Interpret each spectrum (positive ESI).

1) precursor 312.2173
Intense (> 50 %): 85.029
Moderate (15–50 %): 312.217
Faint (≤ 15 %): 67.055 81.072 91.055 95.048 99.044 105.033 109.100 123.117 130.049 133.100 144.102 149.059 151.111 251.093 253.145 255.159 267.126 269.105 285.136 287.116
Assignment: Lipid: CAR 10:2 (C17H29NO4, [M+H]+). Eluted at 267 s.
Assigned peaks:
  312.217 precursor
  253.145 C14H21O4+ (loss of C3H9N)
  149.059 C9H9O2+ (loss of C8H21NO2)
  144.102 C7H14NO2+ (loss of C10H16O2)
  123.117 C9H15+ (loss of C8H15NO4)
  99.044 C5H7O2+
  95.048 C6H7O+
  85.029 C4H5O2+

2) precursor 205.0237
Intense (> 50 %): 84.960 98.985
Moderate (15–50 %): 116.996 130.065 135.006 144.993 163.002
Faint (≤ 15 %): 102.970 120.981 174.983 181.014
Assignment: Unknown. Eluted at 268 s.

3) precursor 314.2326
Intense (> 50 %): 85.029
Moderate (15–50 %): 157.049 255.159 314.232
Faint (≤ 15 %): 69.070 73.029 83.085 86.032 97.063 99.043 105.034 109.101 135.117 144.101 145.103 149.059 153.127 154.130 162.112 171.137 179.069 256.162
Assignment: Fragments are those of a acylcarnitine. Mass fits CAR 10:1, C17H31NO4, as [M+H]+. Eluted at 268 s.
Assigned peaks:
  314.232 precursor
  255.159 C14H23O4+ (loss of C3H9N)
  171.137 C10H19O2+ (loss of C7H13NO2)
  157.049 C7H9O4+ (loss of C10H23N)
  153.127 C10H17O+ (loss of C7H15NO3)
  149.059 C9H9O2+ (loss of C8H23NO2)
  144.101 C7H14NO2+ (loss of C10H18O2)
  85.029 C4H5O2+

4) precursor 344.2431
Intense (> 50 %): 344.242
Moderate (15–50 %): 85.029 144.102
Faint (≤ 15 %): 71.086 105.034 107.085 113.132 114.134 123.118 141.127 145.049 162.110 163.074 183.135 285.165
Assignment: acylcarnitine; CAR 11:1;O; C18H33NO5; [M+H]+. Eluted at 269 s.
Assigned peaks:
  344.242 precursor
  163.074 C10H11O2+ (loss of C8H23NO3)
  145.049 C6H9O4+ (loss of C12H25NO)
  144.102 C7H14NO2+
  141.127 C9H17O+
  113.132 C8H17+
  107.085 C8H11+
  105.034 C7H5O+
  85.029 C4H5O2+
  71.086 C5H11+

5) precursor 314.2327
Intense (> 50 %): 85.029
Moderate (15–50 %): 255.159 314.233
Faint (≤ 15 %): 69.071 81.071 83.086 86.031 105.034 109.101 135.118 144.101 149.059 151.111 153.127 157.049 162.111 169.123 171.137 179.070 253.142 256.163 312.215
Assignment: Lipid: CAR 10:1 (C17H31NO4, [M+H]+). Eluted at 270 s.
Assigned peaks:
  314.233 precursor
  255.159 C14H23O4+ (loss of C3H9N)
  157.049 C7H9O4+ (loss of C10H23N)
  153.127 C10H17O+ (loss of C7H15NO3)
  144.101 C7H14NO2+ (loss of C10H18O2)
  85.029 C4H5O2+

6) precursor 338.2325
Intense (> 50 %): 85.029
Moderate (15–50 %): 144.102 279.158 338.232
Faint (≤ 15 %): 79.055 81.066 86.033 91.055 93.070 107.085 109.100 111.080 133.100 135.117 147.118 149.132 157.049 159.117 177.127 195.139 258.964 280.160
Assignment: [M+H]+ of CAR 12:3, C19H31NO4 (rule-based lipid annotation). Eluted at 270 s.
Assigned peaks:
  338.232 precursor
  279.158 C16H23O4+ (loss of C3H9N)
  177.127 C12H17O+ (loss of C7H15NO3)
  159.117 C12H15+ (loss of C7H17NO4)
  157.049 C7H9O4+ (loss of C12H23N)
  149.132 C11H17+ (loss of C8H15NO4)
  144.102 C7H14NO2+ (loss of C12H18O2)
  135.117 C10H15+
  133.100 C10H13+
  107.085 C8H11+
  93.070 C7H9+
  85.029 C4H5O2+
  79.055 C6H7+

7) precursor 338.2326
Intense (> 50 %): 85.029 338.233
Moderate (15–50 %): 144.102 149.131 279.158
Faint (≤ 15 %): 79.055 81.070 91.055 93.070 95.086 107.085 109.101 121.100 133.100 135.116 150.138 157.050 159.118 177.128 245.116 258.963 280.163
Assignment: Level 3: CAR 12:3 | C19H31NO4 | [M+H]+. Eluted at 272 s.
Assigned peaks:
  338.233 precursor
  279.158 C16H23O4+ (loss of C3H9N)
  177.128 C12H17O+ (loss of C7H15NO3)
  157.050 C7H9O4+ (loss of C12H23N)
  149.131 C11H17+ (loss of C8H15NO4)
  144.102 C7H14NO2+ (loss of C12H18O2)
  135.116 C10H15+
  133.100 C10H13+
  121.100 C9H13+
  109.101 C8H13+
  107.085 C8H11+
  95.086 C7H11+
  93.070 C7H9+
  91.055 C7H7+
  85.029 C4H5O2+
  81.070 C6H9+
  79.055 C6H7+

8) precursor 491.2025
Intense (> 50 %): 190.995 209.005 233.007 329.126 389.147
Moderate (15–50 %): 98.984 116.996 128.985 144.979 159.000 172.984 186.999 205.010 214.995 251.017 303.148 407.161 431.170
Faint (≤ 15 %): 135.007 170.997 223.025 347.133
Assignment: No confident match or formula. Eluted at 272 s.

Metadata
Organism or sample type: Homo sapiens
Instrument: impact
Sample: material: Urine; method: C18 RP-UHPLC, positive mode, Bruker Maxis Impact; clinical group: type 1 diabetes
Project: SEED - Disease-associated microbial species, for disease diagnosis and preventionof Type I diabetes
